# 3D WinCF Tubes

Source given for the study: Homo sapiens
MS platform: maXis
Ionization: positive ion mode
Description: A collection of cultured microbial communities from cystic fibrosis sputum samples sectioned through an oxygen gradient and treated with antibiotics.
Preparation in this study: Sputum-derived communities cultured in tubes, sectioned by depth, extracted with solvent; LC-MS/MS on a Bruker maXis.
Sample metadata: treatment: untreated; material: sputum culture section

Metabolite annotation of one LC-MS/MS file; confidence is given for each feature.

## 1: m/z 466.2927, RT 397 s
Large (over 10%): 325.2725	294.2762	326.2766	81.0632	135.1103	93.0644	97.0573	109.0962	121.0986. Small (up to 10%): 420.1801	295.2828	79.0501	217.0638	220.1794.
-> Lipid: LPE 17:1 (C22H44NO7P, [M+H]+). The chain is known only by its carbons and double bonds.
Fragment ions: 294.2762: C19H36NO+ loss of C3H9O6P | 325.2725: C20H37O3+ loss of C2H8NO4P

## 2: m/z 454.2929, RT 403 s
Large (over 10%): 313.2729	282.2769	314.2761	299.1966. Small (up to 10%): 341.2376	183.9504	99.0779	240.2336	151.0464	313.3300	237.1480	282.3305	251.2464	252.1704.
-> LPE 16:0, C21H44NO7P, [M+H]+; lysophosphatidylethanolamine by its class-specific fragments. Branching and the place of the chain on the backbone are not determined.
Fragment ions: 237.1480: C14H21O3+ | 252.1704: C11H27NO3P+ | 282.2769: C18H36NO+ loss of C3H9O6P | 299.1966: C13H32O5P+ loss of C8H13NO2 | 313.2729: C19H37O3+ loss of C2H8NO4P

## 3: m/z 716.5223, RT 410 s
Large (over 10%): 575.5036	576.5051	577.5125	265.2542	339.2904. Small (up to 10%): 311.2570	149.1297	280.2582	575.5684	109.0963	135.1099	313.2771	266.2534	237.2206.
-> Lipid: PE 34:2 (C39H74NO8P, [M+H]+). Only the total of carbons and double bonds is known.
Fragment ions: 237.2206: C16H29O+ | 311.2570: C19H35O3+ | 575.5036: C37H67O4+ loss of C2H8NO4P

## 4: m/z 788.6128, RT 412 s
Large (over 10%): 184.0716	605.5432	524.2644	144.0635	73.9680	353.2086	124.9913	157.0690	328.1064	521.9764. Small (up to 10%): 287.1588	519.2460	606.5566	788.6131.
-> Fragments are those of a phosphatidylcholine. Mass fits PC 36:1, C44H86NO8P, as [M+H]+. Sum composition; the individual chains are not resolved.
Fragment ions: 287.1588: C11H28O6P+ | 788.6131: precursor

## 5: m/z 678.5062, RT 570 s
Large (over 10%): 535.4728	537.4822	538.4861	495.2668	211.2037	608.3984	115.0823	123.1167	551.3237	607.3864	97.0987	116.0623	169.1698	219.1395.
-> phosphatidylethanolamine; PE 31:0; C36H72NO8P; [M+H]+. Only the total of carbons and double bonds is known.
Fragment ions: 123.1167: C9H15+ | 211.2037: C14H27O+ | 535.4728: C34H63O4+ loss of C2H10NO4P | 537.4822: C34H65O4+ loss of C2H8NO4P

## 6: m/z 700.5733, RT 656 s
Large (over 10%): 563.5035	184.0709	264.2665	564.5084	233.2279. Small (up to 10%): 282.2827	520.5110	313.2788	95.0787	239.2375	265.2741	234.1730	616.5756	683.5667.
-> HexCer 18:1;O2/16:0, C40H77NO8, [M+H]+; hexosylceramide by its class-specific fragments.
Fragment ions: 239.2375: C16H31O+ | 264.2665: C18H34N+ | 520.5110: C34H66NO2+ loss of C6H12O6 | 563.5035: C36H67O4+ loss of C4H11NO4

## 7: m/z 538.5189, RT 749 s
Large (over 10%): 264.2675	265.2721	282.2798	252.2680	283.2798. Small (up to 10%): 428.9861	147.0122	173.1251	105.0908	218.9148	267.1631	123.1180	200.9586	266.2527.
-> Cer 18:1;O2/16:0, C34H67NO3, [M+H]+; ceramide by its class-specific fragments. Double-bond positions are not determined.
Fragment ions: 105.0908: C5H13O2+ | 252.2680: C17H34N+ | 264.2675: C18H34N+ | 282.2798: C18H36NO+

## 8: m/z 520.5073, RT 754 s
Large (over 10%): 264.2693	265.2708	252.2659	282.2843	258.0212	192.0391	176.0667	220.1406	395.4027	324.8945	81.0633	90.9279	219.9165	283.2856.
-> Cer 18:1;O2/16:0, C34H67NO3, [M+H-H2O]+; ceramide by its class-specific fragments.
Fragment ions: 252.2659: C17H34N+ | 264.2693: C18H34N+

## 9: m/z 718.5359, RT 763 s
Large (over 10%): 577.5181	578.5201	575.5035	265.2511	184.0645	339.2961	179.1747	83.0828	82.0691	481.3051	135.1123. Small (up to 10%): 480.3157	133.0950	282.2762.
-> [M+H]+ of PE 34:1, C39H76NO8P (rule-based lipid annotation).
Fragment ions: 265.2511: C18H33O+ | 282.2762: C18H36NO+ | 575.5035: C37H67O4+ loss of C2H10NO4P | 577.5181: C37H69O4+ loss of C2H8NO4P

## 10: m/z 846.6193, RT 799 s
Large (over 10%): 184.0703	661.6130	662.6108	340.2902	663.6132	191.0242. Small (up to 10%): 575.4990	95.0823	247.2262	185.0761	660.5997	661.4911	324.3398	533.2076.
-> PS 40:1, C46H88NO10P, [M+H]+; phosphatidylserine by its class-specific fragments.
Fragment ions: 247.2262: C14H31O3+ | 575.4990: C37H67O4+ | 660.5997: C39H83NO4P+ loss of C7H6O6 | 661.6130: C43H81O4+ loss of C3H8NO6P
